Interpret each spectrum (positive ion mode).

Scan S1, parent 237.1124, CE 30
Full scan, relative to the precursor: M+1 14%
major, above 33% of base peak: 85.028 [C4H5O2+]; 135.080 [C9H11O+]; 177.091 [C11H13O2+]; 209.117 [C12H17O3+]; 219.102 [C13H15O3+]. moderate, 8-33%: 83.049 [C5H7O+]; 111.044 [C6H7O2+]; 125.060 [C7H9O2+]; 153.055 [C8H9O3+]; 153.091 [C9H13O2+]; 159.081 [C11H11O+]; 179.071 [C10H11O3+]; 181.049 [C9H9O4+]; 191.107 [C12H15O2+]; 195.102 [C11H15O3+]; 237.112 [C13H17O4+ (precursor)]. minor, below 8%: 125.096 [C8H13O+]; 149.096 [C10H13O+].
Result: Likely formula C13H16O4 ([M+H]+, ion C13H17O4+). Eluted at 2.2 min.
Structure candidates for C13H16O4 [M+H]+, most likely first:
- CC1(C)CC(=O)C2=C(C1)OC1OC(=O)CC21C 0.08
- CC1(C)CC(=O)C2=C(C1)OC1(C)OC(=O)CC21 0.05
- other 0.87

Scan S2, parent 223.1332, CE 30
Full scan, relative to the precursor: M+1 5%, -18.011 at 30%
major, above 33% of base peak: 97.065 [C6H9O+]; 99.044 [C5H7O2+]; 107.086 [C8H11+]; 121.101 [C9H13+]; 123.081 [C8H11O+]; 165.092 [C10H13O2+]; 165.127 [C11H17O+]; 167.106 [C10H15O2+]; 183.138; 207.065; 207.138. moderate, 8-33%: 69.070 [C5H9+]; 95.086 [C7H11+]; 96.995; 109.065 [C7H9O+]; 111.117 [C8H15+]; 123.117 [C9H15+]; 137.060 [C8H9O2+]; 137.133 [C10H17+]; 139.112 [C9H15O+]; 139.915; 147.117 [C11H15+]; 149.096 [C10H13O+]; 151.076 [C9H11O2+]; 163.111 [C11H15O+]; 175.039; 189.040; 213.800.
Result: Ion formula C13H19O3+; adduct and structure open. Eluted at 2.3 min.

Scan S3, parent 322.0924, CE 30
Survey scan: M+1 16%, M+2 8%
major, above 33% of base peak: 146.060 [C9H8NO+]. moderate, 8-33%: 322.092 [C15H16NO7+ (precursor)]. minor, below 8%: 164.071 [C9H10NO2+]; 174.055 [C10H8NO2+]; 276.087 [C14H14NO5+].
Result: Ion formula C15H16NO7+; adduct and structure open. Eluted at 2.2 min.
Structure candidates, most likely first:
- O=C1OC2C(O)COC2(O)C1(O)Cc1c[nH]c2cccc(O)c12 as [M+H]+ (in silico) 0.08
- O=C(OC1=C(CO)N=C2C=CC=CC21)C1OC(O)(CO)C(O)C1O as [M+H-H2O]+ 0.03
- other 0.89

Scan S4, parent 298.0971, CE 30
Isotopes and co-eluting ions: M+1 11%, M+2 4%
major, above 33% of base peak: 136.062 [C5H6N5+ protonated adenine]. moderate, 8-33%: 298.097 [C11H16N5O3S+ (precursor)]. minor, below 8%: 61.011 [C2H5S+].
Result: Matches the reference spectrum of 5'-methylthioadenosine. Formula C11H15N5O3S, ion [M+H]+, structure CSCC1OC(n2cnc3c(N)ncnc32)C(O)C1O. Eluted at 2.2 min.

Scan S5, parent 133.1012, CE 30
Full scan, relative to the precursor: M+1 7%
major, above 33% of base peak: 133.101 [C10H13+ (precursor)]. moderate, 8-33%: 105.070 [C8H9+]. minor, below 8%: 79.054 [C6H7+]; 91.054 [C7H7+]; 93.070 [C7H9+]; 115.054; 117.070 [C9H9+]; 118.078 [C9H10+•]; 131.085.
Result: Ion formula C10H13+; adduct and structure open. Eluted at 2.2 min.

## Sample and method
Organism or sample type: Arabidopsis thaliana
Acquired on: Thermo Q Exactive HF hybrid Orbitrap
Material: plant tissue
Method: HILIC amide, positive mode
Project: Arabidopsis Nit1 knockout metabolomics
Accession: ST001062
